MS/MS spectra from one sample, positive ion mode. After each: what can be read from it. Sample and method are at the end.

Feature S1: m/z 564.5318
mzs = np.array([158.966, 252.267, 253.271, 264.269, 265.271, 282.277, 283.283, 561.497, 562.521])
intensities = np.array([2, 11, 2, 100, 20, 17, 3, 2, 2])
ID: [M+H]+ of Cer 18:1;O2/18:1, C36H69NO3 (rule-based lipid annotation). RT 9.4 min.
Peak assignments: 252.267: C17H34N+; 264.269: C18H34N+; 282.277: C18H36NO+

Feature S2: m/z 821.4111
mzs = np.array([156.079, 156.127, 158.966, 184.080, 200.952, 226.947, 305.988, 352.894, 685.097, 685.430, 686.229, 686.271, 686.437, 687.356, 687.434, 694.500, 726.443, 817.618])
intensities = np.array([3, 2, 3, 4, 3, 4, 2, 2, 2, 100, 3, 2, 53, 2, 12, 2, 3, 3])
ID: No annotation. RT 9.8 min.

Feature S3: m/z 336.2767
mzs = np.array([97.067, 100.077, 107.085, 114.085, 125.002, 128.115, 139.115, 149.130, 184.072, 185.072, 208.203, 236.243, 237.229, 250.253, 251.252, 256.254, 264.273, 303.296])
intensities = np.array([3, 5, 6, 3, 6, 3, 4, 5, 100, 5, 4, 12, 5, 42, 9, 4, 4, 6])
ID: No confident match or formula. RT 8.4 min.

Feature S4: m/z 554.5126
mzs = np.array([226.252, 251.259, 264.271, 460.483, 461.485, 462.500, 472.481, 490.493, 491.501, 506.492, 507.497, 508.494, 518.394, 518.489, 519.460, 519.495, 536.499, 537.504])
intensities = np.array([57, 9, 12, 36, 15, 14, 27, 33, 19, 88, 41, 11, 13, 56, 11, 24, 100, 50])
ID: Ion C34H68NO4+, likely [M+H]+ of C34H67NO4; structure open. Class: Sphingolipids. Estimated probability 0.98. RT 8.1 min.
Peak assignments: 226.252: C15H32N+; 264.271: C18H34N+; 462.500: C32H64N+ (loss of C2H4O4); 506.492: C33H64NO2+ (loss of CH4O2); 518.489: C34H64NO2+ (loss of 2 H2O); 536.499: C34H66NO3+ (loss of H2O)

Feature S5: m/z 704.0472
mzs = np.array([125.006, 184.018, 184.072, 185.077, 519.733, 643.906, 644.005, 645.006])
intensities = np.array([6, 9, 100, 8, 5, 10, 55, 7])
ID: C18H21F3N3O23+ fits the precursor and fragments; [M+H]+ of C18H20F3N3O23. Structure not assigned. RT 12.8 min.
Peak assignments: 125.006: C3H3F2O3+

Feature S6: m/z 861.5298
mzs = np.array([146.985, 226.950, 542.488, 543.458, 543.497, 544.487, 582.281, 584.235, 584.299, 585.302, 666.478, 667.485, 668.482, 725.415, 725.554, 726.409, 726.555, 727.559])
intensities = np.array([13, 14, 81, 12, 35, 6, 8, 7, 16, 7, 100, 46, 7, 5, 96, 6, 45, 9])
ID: No confident match or formula. RT 12.2 min.

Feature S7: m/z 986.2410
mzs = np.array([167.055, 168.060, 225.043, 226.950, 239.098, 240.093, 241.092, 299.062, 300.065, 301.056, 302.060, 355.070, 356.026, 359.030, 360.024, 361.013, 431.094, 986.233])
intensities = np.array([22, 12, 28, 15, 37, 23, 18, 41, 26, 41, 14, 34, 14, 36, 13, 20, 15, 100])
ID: Unknown. RT 11.4 min.

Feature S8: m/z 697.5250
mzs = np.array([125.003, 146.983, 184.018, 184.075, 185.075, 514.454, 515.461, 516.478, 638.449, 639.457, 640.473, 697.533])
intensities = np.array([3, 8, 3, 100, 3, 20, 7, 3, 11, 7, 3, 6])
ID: The ion is C37H75N2NaO6P+. Estimated probability 0.95. RT 8.5 min.
Peak assignments: 638.449: C34H66NNaO6P+ (loss of C3H9N); 697.533: C37H75N2NaO6P+ precursor

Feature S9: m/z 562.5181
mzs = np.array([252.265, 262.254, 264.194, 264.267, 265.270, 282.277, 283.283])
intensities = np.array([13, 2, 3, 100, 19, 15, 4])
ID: Cer 18:1;O2/18:2, C36H67NO3, [M+H]+; ceramide by its class-specific fragments. RT 9.1 min.
Peak assignments: 264.267: C18H34N+; 282.277: C18H36NO+

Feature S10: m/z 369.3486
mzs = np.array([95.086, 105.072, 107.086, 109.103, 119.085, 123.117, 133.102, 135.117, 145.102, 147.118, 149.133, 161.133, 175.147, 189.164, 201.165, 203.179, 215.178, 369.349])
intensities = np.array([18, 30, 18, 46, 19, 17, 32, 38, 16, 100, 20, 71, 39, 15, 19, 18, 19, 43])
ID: The ion is C27H45+. Class: Steroids and steroid derivatives. Estimated probability 1.00. RT 9.2 min.
Peak assignments: 95.086: C7H11+; 107.086: C8H11+; 109.103: C8H13+; 119.085: C9H11+; 123.117: C9H15+; 133.102: C10H13+; 135.117: C10H15+; 145.102: C11H13+; 147.118: C11H15+; 149.133: C11H17+; 161.133: C12H17+; 175.147: C13H19+ (loss of C14H26); 189.164: C14H21+ (loss of C13H24); 201.165: C15H21+ (loss of C12H24); 203.179: C15H23+ (loss of C12H22); 215.178: C16H23+ (loss of C11H22); 369.349: C27H45+ precursor

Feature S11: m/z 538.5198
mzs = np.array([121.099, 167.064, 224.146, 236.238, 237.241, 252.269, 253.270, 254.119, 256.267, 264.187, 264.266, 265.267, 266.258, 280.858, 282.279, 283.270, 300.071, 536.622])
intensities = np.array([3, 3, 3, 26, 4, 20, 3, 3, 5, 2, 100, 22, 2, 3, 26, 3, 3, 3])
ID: Lipid: Cer 18:1;O2/16:0 (C34H67NO3, [M+H]+). Double-bond positions are not determined. RT 9.4 min.
Peak assignments: 236.238: C16H30N+; 252.269: C17H34N+; 264.266: C18H34N+; 282.279: C18H36NO+

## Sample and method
Source given for the study: animalia
MS platform: maXis
Preparation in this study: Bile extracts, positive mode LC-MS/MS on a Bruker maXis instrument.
Material: bile
Method: positive mode LC-MS/MS, maXis
Project: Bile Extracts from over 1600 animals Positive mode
Keywords: Bile Acids, Animals, Bile Salts
Repository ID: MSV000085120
